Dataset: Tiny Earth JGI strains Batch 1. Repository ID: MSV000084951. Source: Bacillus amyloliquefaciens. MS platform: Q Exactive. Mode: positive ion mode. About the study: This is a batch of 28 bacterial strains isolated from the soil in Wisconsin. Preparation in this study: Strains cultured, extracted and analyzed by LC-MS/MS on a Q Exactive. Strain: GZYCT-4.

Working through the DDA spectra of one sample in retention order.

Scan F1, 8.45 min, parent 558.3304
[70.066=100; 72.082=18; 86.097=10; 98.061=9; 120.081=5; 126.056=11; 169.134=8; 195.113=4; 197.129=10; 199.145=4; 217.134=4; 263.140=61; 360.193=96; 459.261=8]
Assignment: Ion C29H44N5O6+, likely [M+H]+ of C29H43N5O6; structure open. Likely class: Polypeptides. (p = 0.97).
Structure candidates for C29H43N5O6 [M+H]+, most likely first: CC(C)C(N)C(=O)NC(C(=O)N1CCCC1C(=O)N1CCCC1C(=O)NC(Cc1ccccc1)C(=O)O)C(C)C, p=0.59; not listed, p=0.41
Annotated peaks: m/z 459.261 C24H35N4O5+ (loss of C5H9NO); m/z 360.193 C19H26N3O4+; m/z 263.140 C14H19N2O3+; m/z 197.129 C10H17N2O2+; m/z 169.134 C9H17N2O+; m/z 126.056 C6H8NO2+; m/z 120.081 C8H10N+; m/z 98.061 C5H8NO+; m/z 86.097 C5H12N+; m/z 72.082 C4H10N+; m/z 70.066 C4H8N+

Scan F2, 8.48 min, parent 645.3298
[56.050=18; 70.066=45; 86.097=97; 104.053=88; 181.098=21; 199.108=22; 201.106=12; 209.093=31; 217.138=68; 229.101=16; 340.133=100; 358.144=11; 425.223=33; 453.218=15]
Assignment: Ion C28H49N6O9S+, likely [M+H]+ of C28H48N6O9S; structure open. (p = 0.93).
Structure candidates for C28H48N6O9S [M+H]+, most likely first: CCC(C)C(NC(=O)C(CCSC)NC(=O)C1CCCN1C(=O)C(N)CCC(=O)O)C(=O)NCC(=O)NC(C(=O)O)C(C)C, p=0.30; CSCCC(NC(=O)C1CCCN1C(=O)C(N)CCC(=O)O)C(=O)NC(CC(C)C)C(=O)NCC(=O)NC(C(=O)O)C(C)C (in silico), p=0.06; not listed, p=0.64
Annotated peaks: m/z 358.144 C15H24N3O5S+; m/z 340.133 C15H22N3O4S+; m/z 217.138 C10H21N2OS+; m/z 209.093 C10H13N2O3+; m/z 201.106 C9H17N2OS+; m/z 199.108 C9H15N2O3+; m/z 181.098 C9H13N2O2+; m/z 104.053 C4H10NS+; m/z 86.097 C5H12N+; m/z 70.066 C4H8N+; m/z 56.050 C3H6N+

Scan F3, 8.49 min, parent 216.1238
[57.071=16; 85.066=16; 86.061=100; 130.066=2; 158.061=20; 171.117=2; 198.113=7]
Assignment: Ion C10H18NO4+, likely [M+H]+ of C10H17NO4; structure open. Likely class: Carboxylic acids and derivatives. (p = 0.97).
Structure candidates for C10H17NO4 [M+H]+, most likely first: CC(C)CC(=O)C(=O)NCCCC(=O)O (in silico), p=0.09; CCC(C)C(=O)C(=O)NCCCC(=O)O (in silico), p=0.07; not listed, p=0.84
Annotated peaks: m/z 198.113 C10H16NO3+ (loss of H2O); m/z 86.061 C4H8NO+; m/z 85.066 C5H9O+; m/z 57.071 C4H9+

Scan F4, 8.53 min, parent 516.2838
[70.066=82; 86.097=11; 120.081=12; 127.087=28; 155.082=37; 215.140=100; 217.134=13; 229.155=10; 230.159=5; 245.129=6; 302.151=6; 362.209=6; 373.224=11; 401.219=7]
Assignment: Ion C26H38N5O6+, likely [M+H]+ of C26H37N5O6; structure open. Likely class: Polypeptides. (p = 0.98).
Structure candidates for C26H37N5O6 [M+H]+, most likely first: CC(C)C(NC(=O)C1CCCN1C(=O)C(Cc1ccccc1)NC(=O)C1CCCN1C(=O)CN)C(=O)O (in silico), p=0.20; not listed, p=0.80
Annotated peaks: m/z 401.219 C21H29N4O4+; m/z 373.224 C20H29N4O3+; m/z 362.209 C19H28N3O4+; m/z 302.151 C16H20N3O3+; m/z 245.129 C14H17N2O2+; m/z 229.155 C11H21N2O3+; m/z 217.134 C13H17N2O+; m/z 215.140 C10H19N2O3+; m/z 155.082 C7H11N2O2+; m/z 127.087 C6H11N2O+; m/z 120.081 C8H10N+; m/z 86.097 C5H12N+; m/z 70.066 C4H8N+

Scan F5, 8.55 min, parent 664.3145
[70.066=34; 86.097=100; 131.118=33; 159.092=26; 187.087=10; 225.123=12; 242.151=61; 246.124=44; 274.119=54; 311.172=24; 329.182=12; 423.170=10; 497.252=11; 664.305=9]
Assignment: Ion C30H46N7O8S+, likely [M+H]+ of C30H45N7O8S; structure open. (p = 0.94).
Structure candidates for C30H45N7O8S [M+H]+, most likely first: CSCCC(NC(=O)C(Cc1c[nH]c2ccccc12)NC(=O)C(CO)NC(=O)C(CCC(N)=O)NC(=O)C(N)CC(C)C)C(=O)O (in silico), p=0.21; not listed, p=0.79
Annotated peaks: m/z 497.252 C25H33N6O5+; m/z 246.124 C13H16N3O2+; m/z 242.151 C11H20N3O3+; m/z 225.123 C11H17N2O3+; m/z 187.087 C11H11N2O+; m/z 159.092 C10H11N2+; m/z 131.118 C6H15N2O+; m/z 86.097 C5H12N+; m/z 70.066 C4H8N+

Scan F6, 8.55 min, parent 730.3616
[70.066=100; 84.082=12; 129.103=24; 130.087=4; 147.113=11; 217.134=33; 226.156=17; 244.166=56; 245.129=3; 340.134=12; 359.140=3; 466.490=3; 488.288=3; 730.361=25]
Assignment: Ion C35H52N7O8S+, likely [M+H]+ of C35H51N7O8S; structure open. (p = 0.96).
Annotated peaks: m/z 730.361 C35H52N7O8S+ (precursor); m/z 244.166 C11H22N3O3+; m/z 226.156 C11H20N3O2+; m/z 217.134 C13H17N2O+; m/z 147.113 C6H15N2O2+; m/z 130.087 C6H12NO2+; m/z 129.103 C6H13N2O+; m/z 84.082 C5H10N+; m/z 70.066 C4H8N+

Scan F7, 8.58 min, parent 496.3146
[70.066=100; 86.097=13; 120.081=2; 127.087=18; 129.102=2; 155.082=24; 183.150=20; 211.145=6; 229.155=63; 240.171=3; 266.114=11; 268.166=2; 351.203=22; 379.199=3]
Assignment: Ion C24H42N5O6+, likely [M+H]+ of C24H41N5O6; structure open. (p = 0.96).
Annotated peaks: m/z 351.203 C17H27N4O4+; m/z 266.114 C12H16N3O4+; m/z 229.155 C11H21N2O3+; m/z 211.145 C11H19N2O2+; m/z 183.150 C10H19N2O+; m/z 155.082 C7H11N2O2+; m/z 127.087 C6H11N2O+; m/z 86.097 C5H12N+; m/z 70.066 C4H8N+

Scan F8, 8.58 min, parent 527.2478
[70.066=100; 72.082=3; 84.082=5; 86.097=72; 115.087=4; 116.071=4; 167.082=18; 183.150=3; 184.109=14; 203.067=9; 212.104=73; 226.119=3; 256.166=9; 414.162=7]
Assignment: Ion C22H35N6O9+, likely [M+H]+ of C22H34N6O9; structure open. (p = 0.91).
Annotated peaks: m/z 414.162 C16H24N5O8+; m/z 256.166 C12H22N3O3+; m/z 212.104 C9H14N3O3+; m/z 203.067 C7H11N2O5+; m/z 184.109 C8H14N3O2+; m/z 167.082 C8H11N2O2+; m/z 115.087 C5H11N2O+; m/z 86.097 C5H12N+; m/z 84.082 C5H10N+; m/z 70.066 C4H8N+

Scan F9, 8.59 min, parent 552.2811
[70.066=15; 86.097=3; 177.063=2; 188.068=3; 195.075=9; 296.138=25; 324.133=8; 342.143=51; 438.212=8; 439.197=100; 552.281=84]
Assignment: Ion C27H39N5NaO6+, likely [M+Na]+ of C27H39N5O6; structure open. (p = 0.96).
Structure candidates for C27H39N5O6 [M+Na]+, most likely first: CCC(C)C(NC(=O)C1CCCN1C(=O)C(Cc1ccccc1)NC(=O)CNC(=O)C1CCCN1)C(=O)O (in silico), p=0.07; CCC(C)C(NC(=O)C1CCCN1C(=O)C(Cc1ccccc1)NC(=O)C1CCCN1C(=O)CN)C(=O)O, p=0.04; CC(C)CC(NC(=O)C1CCCN1C(=O)C(Cc1ccccc1)NC(=O)CNC(=O)C1CCCN1)C(=O)O (in silico), p=0.03; not listed, p=0.86
Annotated peaks: m/z 552.281 C27H39N5NaO6+ (precursor); m/z 439.197 C21H28N4NaO5+; m/z 438.212 C21H29N5NaO4+; m/z 342.143 C16H21N3NaO4+; m/z 324.133 C16H19N3NaO3+; m/z 296.138 C15H19N3NaO2+; m/z 195.075 C7H12N2NaO3+; m/z 70.066 C4H8N+

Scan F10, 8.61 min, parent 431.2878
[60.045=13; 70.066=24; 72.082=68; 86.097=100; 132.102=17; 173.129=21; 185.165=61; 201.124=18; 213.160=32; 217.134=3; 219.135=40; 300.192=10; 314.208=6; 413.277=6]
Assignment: Ion C20H39N4O6+, likely [M+H]+ of C20H38N4O6; structure open. Likely class: Polypeptides. (p = 1.00).
Annotated peaks: m/z 413.277 C20H37N4O5+ (loss of H2O); m/z 300.192 C14H26N3O4+; m/z 219.135 C9H19N2O4+; m/z 213.160 C11H21N2O2+; m/z 201.124 C9H17N2O3+; m/z 185.165 C10H21N2O+; m/z 173.129 C8H17N2O2+; m/z 132.102 C6H14NO2+; m/z 86.097 C5H12N+; m/z 72.082 C4H10N+; m/z 70.066 C4H8N+; m/z 60.045 C2H6NO+

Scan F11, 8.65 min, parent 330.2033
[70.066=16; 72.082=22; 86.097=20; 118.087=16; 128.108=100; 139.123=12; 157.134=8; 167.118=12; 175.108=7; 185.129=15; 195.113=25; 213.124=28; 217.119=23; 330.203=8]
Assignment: Ion C15H28N3O5+, likely [M+H]+ of C15H27N3O5; structure open. (p = 0.85).
Annotated peaks: m/z 330.203 C15H28N3O5+ (precursor); m/z 217.119 C9H17N2O4+; m/z 213.124 C10H17N2O3+; m/z 195.113 C10H15N2O2+; m/z 185.129 C9H17N2O2+; m/z 175.108 C7H15N2O3+; m/z 167.118 C9H15N2O+; m/z 157.134 C8H17N2O+; m/z 139.123 C8H15N2+; m/z 128.108 C7H14NO+; m/z 118.087 C5H12NO2+; m/z 86.097 C5H12N+; m/z 72.082 C4H10N+; m/z 70.066 C4H8N+

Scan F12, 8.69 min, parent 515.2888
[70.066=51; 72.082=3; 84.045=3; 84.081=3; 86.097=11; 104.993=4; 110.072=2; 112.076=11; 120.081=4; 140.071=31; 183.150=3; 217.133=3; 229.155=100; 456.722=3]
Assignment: The ion is C27H39N4O6+. (p = 0.95).
Annotated peaks: m/z 229.155 C11H21N2O3+; m/z 140.071 C7H10NO2+; m/z 120.081 C8H10N+; m/z 112.076 C6H10NO+; m/z 86.097 C5H12N+; m/z 70.066 C4H8N+

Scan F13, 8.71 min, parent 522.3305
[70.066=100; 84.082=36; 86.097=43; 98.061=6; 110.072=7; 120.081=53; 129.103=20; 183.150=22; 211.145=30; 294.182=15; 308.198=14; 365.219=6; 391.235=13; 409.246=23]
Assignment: Ion C26H44N5O6+, likely [M+H]+ of C26H43N5O6; structure open. (p = 0.95).
Annotated peaks: m/z 409.246 C20H33N4O5+; m/z 391.235 C20H31N4O4+; m/z 365.219 C18H29N4O4+; m/z 308.198 C16H26N3O3+; m/z 294.182 C15H24N3O3+; m/z 211.145 C11H19N2O2+; m/z 183.150 C10H19N2O+; m/z 129.103 C6H13N2O+; m/z 120.081 C8H10N+; m/z 110.072 C5H8N3+; m/z 98.061 C5H8NO+; m/z 86.097 C5H12N+; m/z 84.082 C5H10N+; m/z 70.066 C4H8N+

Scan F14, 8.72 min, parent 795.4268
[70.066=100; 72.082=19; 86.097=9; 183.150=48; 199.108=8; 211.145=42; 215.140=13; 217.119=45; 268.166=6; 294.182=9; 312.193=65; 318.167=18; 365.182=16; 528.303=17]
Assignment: Ion C36H59N8O12+, likely [M+H]+ of C36H58N8O12; structure open. (p = 0.98).
Annotated peaks: m/z 318.167 C13H24N3O6+; m/z 312.193 C15H26N3O4+; m/z 294.182 C15H24N3O3+; m/z 268.166 C13H22N3O3+; m/z 217.119 C9H17N2O4+; m/z 215.140 C10H19N2O3+; m/z 211.145 C11H19N2O2+; m/z 199.108 C9H15N2O3+; m/z 183.150 C10H19N2O+; m/z 86.097 C5H12N+; m/z 72.082 C4H10N+; m/z 70.066 C4H8N+

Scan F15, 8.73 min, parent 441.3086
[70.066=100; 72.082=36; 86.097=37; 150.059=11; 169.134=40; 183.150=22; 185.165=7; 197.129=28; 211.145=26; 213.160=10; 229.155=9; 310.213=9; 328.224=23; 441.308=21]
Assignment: Ion C22H41N4O5+, likely [M+H]+ of C22H40N4O5; structure open. (p = 0.98).
Annotated peaks: m/z 441.308 C22H41N4O5+ (precursor); m/z 328.224 C16H30N3O4+; m/z 310.213 C16H28N3O3+; m/z 229.155 C11H21N2O3+; m/z 213.160 C11H21N2O2+; m/z 211.145 C11H19N2O2+; m/z 197.129 C10H17N2O2+; m/z 185.165 C10H21N2O+; m/z 183.150 C10H19N2O+; m/z 169.134 C9H17N2O+; m/z 86.097 C5H12N+; m/z 72.082 C4H10N+; m/z 70.066 C4H8N+

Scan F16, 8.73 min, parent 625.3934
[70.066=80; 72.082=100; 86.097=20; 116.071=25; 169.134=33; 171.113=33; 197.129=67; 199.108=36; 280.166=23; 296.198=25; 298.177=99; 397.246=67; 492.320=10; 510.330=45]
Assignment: Ion C30H53N6O8+, likely [M+H]+ of C30H52N6O8; structure open. (p = 0.99).
Annotated peaks: m/z 510.330 C25H44N5O6+; m/z 492.320 C25H42N5O5+; m/z 397.246 C19H33N4O5+; m/z 298.177 C14H24N3O4+; m/z 296.198 C15H26N3O3+; m/z 280.166 C14H22N3O3+; m/z 199.108 C9H15N2O3+; m/z 197.129 C10H17N2O2+; m/z 171.113 C8H15N2O2+; m/z 169.134 C9H17N2O+; m/z 116.071 C5H10NO2+; m/z 86.097 C5H12N+; m/z 72.082 C4H10N+; m/z 70.066 C4H8N+

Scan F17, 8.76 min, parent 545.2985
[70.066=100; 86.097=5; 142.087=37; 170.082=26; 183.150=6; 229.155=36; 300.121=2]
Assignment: The ion is C28H41N4O7+. (p = 0.99).
Annotated peaks: m/z 229.155 C11H21N2O3+; m/z 183.150 C10H19N2O+; m/z 170.082 C8H12NO3+; m/z 142.087 C7H12NO2+; m/z 86.097 C5H12N+; m/z 70.066 C4H8N+

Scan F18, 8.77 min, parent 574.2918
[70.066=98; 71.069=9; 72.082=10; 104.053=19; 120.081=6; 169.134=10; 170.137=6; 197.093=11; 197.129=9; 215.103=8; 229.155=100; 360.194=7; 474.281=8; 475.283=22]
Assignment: Ion C25H44N5O8S+, likely [M+H]+ of C25H43N5O8S; structure open. Likely class: Carboxylic acids and derivatives. (p = 0.95).
Annotated peaks: m/z 475.283 C21H41N5O5S+•; m/z 229.155 C11H21N2O3+; m/z 215.103 C9H15N2O4+; m/z 197.129 C10H17N2O2+; m/z 197.093 C9H13N2O3+; m/z 169.134 C9H17N2O+; m/z 120.081 C8H10N+; m/z 104.053 C4H10NS+; m/z 72.082 C4H10N+; m/z 70.066 C4H8N+

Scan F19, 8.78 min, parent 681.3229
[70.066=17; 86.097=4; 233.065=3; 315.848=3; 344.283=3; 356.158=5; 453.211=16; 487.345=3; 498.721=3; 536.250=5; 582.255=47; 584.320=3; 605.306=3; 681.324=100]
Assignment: Ion C32H46N6NaO9+, likely [M+Na]+ of C32H46N6O9; structure open. (p = 0.96).
Annotated peaks: m/z 681.324 C32H46N6NaO9+ (precursor); m/z 582.255 C27H37N5NaO8+ (loss of C5H9NO); m/z 536.250 C26H35N5NaO6+; m/z 487.345 C31H43N4O+; m/z 356.158 C14H22N5O6+; m/z 344.283 C20H34N5+; m/z 86.097 C5H12N+; m/z 70.066 C4H8N+

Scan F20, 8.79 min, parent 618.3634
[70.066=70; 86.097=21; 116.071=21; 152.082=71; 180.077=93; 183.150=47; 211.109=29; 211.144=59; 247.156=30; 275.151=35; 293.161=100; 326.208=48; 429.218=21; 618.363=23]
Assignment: Ion C30H48N7O7+, likely [M+H]+ of C30H47N7O7; structure open. (p = 0.97).
Annotated peaks: m/z 618.363 C30H48N7O7+ (precursor); m/z 429.218 C27H29N2O3+; m/z 326.208 C16H28N3O4+; m/z 275.151 C14H19N4O2+; m/z 247.156 C13H19N4O+; m/z 211.144 C11H19N2O2+; m/z 211.109 C10H15N2O3+; m/z 183.150 C10H19N2O+; m/z 180.077 C8H10N3O2+; m/z 152.082 C7H10N3O+; m/z 116.071 C5H10NO2+; m/z 86.097 C5H12N+; m/z 70.066 C4H8N+

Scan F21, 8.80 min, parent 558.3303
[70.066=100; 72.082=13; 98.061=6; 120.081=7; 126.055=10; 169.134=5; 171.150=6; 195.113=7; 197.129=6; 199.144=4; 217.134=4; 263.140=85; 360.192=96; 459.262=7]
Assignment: Ion C29H44N5O6+, likely [M+H]+ of C29H43N5O6; structure open. (p = 0.97).
Structure candidates for C29H43N5O6 [M+H]+, most likely first: CC(C)C(N)C(=O)NC(C(=O)N1CCCC1C(=O)N1CCCC1C(=O)NC(Cc1ccccc1)C(=O)O)C(C)C, p=0.59; not listed, p=0.41
Annotated peaks: m/z 459.262 C24H35N4O5+ (loss of C5H9NO); m/z 360.192 C19H26N3O4+; m/z 263.140 C14H19N2O3+; m/z 197.129 C10H17N2O2+; m/z 195.113 C10H15N2O2+; m/z 171.150 C9H19N2O+; m/z 169.134 C9H17N2O+; m/z 126.055 C6H8NO2+; m/z 120.081 C8H10N+; m/z 98.061 C5H8NO+; m/z 72.082 C4H10N+; m/z 70.066 C4H8N+

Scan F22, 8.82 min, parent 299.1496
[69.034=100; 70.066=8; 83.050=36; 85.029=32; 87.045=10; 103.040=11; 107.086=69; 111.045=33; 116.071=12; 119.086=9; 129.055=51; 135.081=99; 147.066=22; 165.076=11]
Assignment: Ion C15H23O6+, likely [M+H]+ of C15H22O6; structure open. (p = 0.98).
Structure candidates for C15H22O6 [M+H]+, most likely first: Cc1ccc(C2OCC(O)C(C(O)C(O)CO)O2)cc1C, p=0.14; Cc1ccc(C2OC(CO)C(O)C(C(O)CO)O2)cc1C, p=0.11; Cc1ccc(C2OCC(O)C(C(O)C(O)CO)O2)c(C)c1, p=0.05; not listed, p=0.70
Annotated peaks: m/z 165.076 C6H13O5+; m/z 147.066 C6H11O4+; m/z 135.081 C9H11O+; m/z 129.055 C6H9O3+; m/z 119.086 C9H11+; m/z 111.045 C6H7O2+; m/z 107.086 C8H11+; m/z 103.040 C4H7O3+; m/z 87.045 C4H7O2+; m/z 85.029 C4H5O2+; m/z 83.050 C5H7O+; m/z 69.034 C4H5O+

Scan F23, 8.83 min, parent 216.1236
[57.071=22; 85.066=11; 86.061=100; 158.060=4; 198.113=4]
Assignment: The ion is C10H18NO4+. (p = 1.00).
Annotated peaks: m/z 86.061 C4H8NO+; m/z 85.066 C5H9O+; m/z 57.071 C4H9+

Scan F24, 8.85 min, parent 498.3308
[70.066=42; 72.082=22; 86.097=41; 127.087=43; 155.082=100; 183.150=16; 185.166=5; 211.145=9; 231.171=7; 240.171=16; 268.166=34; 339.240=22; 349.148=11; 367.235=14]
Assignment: Ion C24H44N5O6+, likely [M+H]+ of C24H43N5O6; structure open. Likely class: Polypeptides. (p = 0.99).
Annotated peaks: m/z 367.235 C18H31N4O4+; m/z 339.240 C17H31N4O3+; m/z 268.166 C13H22N3O3+; m/z 240.171 C12H22N3O2+; m/z 231.171 C11H23N2O3+; m/z 211.145 C11H19N2O2+; m/z 185.166 C10H21N2O+; m/z 183.150 C10H19N2O+; m/z 155.082 C7H11N2O2+; m/z 127.087 C6H11N2O+; m/z 86.097 C5H12N+; m/z 72.082 C4H10N+; m/z 70.066 C4H8N+

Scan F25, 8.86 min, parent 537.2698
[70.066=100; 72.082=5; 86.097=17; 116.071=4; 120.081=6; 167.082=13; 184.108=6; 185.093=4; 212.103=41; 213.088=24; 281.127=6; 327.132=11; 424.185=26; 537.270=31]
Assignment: Ion C24H37N6O8+, likely [M+H]+ of C24H36N6O8; structure open. (p = 0.94).
Annotated peaks: m/z 537.270 C24H37N6O8+ (precursor); m/z 424.185 C18H26N5O7+; m/z 327.132 C13H19N4O6+; m/z 213.088 C9H13N2O4+; m/z 212.103 C9H14N3O3+; m/z 185.093 C8H13N2O3+; m/z 184.108 C8H14N3O2+; m/z 167.082 C8H11N2O2+; m/z 120.081 C8H10N+; m/z 86.097 C5H12N+; m/z 72.082 C4H10N+; m/z 70.066 C4H8N+

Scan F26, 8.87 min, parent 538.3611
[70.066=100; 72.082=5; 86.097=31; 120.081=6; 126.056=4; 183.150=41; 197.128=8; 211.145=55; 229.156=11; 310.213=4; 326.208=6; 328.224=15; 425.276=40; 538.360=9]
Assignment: Ion C27H48N5O6+, likely [M+H]+ of C27H47N5O6; structure open. Likely class: Polypeptides. (p = 0.99).
Annotated peaks: m/z 538.360 C27H48N5O6+ (precursor); m/z 328.224 C16H30N3O4+; m/z 326.208 C16H28N3O4+; m/z 310.213 C16H28N3O3+; m/z 229.156 C11H21N2O3+; m/z 211.145 C11H19N2O2+; m/z 197.128 C10H17N2O2+; m/z 183.150 C10H19N2O+; m/z 126.056 C6H8NO2+; m/z 120.081 C8H10N+; m/z 86.097 C5H12N+; m/z 72.082 C4H10N+; m/z 70.066 C4H8N+

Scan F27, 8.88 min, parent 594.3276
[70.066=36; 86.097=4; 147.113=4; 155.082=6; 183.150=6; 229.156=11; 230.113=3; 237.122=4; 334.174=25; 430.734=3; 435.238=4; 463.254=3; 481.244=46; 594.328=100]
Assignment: Ion C30H45N5NaO6+, likely [M+Na]+ of C30H45N5O6; structure open. (p = 0.94).
Structure candidates for C30H45N5O6 [M+Na]+, most likely first: CCC(C)C(NC(=O)C(Cc1ccccc1)NC(=O)C1CCCN1C(=O)C1CCCN1C(=O)C(N)C(C)C)C(=O)O (in silico), p=0.09; CC(C)CC(NC(=O)C(Cc1ccccc1)NC(=O)C1CCCN1C(=O)C1CCCN1C(=O)C(N)C(C)C)C(=O)O, p=0.08; not listed, p=0.83
Annotated peaks: m/z 594.328 C30H45N5NaO6+ (precursor); m/z 481.244 C24H34N4NaO5+; m/z 463.254 C21H36N4NaO6+; m/z 435.238 C23H32N4NaO3+; m/z 237.122 C10H18N2NaO3+; m/z 229.156 C11H21N2O3+; m/z 183.150 C10H19N2O+; m/z 155.082 C7H11N2O2+; m/z 147.113 C6H15N2O2+; m/z 86.097 C5H12N+; m/z 70.066 C4H8N+

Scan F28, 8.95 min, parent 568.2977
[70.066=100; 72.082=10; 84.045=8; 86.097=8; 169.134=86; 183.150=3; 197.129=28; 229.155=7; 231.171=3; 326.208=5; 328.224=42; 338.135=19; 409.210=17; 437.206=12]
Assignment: Ion C26H42N5O9+, likely [M+H]+ of C26H41N5O9; structure open. (p = 0.98).
Structure candidates for C26H41N5O9 [M+H]+, most likely first: CC(C)CC(NC(=O)C(NC(=O)C1CCCN1C(=O)C(CCC(=O)O)NC(=O)C1CCC(=O)N1)C(C)C)C(=O)O (in silico), p=0.12; not listed, p=0.88
Annotated peaks: m/z 409.210 C19H29N4O6+; m/z 338.135 C15H20N3O6+; m/z 328.224 C16H30N3O4+; m/z 326.208 C16H28N3O4+; m/z 229.155 C11H21N2O3+; m/z 197.129 C10H17N2O2+; m/z 169.134 C9H17N2O+; m/z 86.097 C5H12N+; m/z 84.045 C4H6NO+; m/z 72.082 C4H10N+; m/z 70.066 C4H8N+

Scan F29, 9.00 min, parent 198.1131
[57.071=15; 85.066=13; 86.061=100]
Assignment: The ion is C10H16NO3+. (p = 0.99).
Annotated peaks: m/z 86.061 C4H8NO+; m/z 85.066 C5H9O+; m/z 57.071 C4H9+

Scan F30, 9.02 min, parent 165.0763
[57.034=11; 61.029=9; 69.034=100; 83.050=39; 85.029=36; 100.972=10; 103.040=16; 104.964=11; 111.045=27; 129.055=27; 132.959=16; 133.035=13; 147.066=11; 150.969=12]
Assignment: The ion is C6H13O5+. (p = 1.00).
Structure candidates, most likely first: Mannitol, OCC(O)C(O)C(O)C(O)CO as [M+H-H2O]+, p=0.30; 1,5-anhydro-glucitol, OCC1OCC(O)C(O)C1O as [M+H]+, p=0.08; 2-(hydroxymethyl)pentane-1,2,3,4,5-pentol, OCC(O)C(O)C(O)(CO)CO as [M+H-H2O]+, p=0.04; OCC(O)C(O)C(O)CC(O)O as [M+H-H2O]+ (in silico), p=0.03; not listed, p=0.55
Annotated peaks: m/z 147.066 C6H11O4+ (loss of H2O); m/z 129.055 C6H9O3+ (loss of 2 H2O); m/z 111.045 C6H7O2+ (loss of 3 H2O); m/z 103.040 C4H7O3+ (loss of C2H6O2); m/z 85.029 C4H5O2+ (loss of C2H8O3); m/z 83.050 C5H7O+ (loss of CH6O4); m/z 69.034 C4H5O+ (loss of C2H8O4); m/z 61.029 C2H5O2+; m/z 57.034 C3H5O+
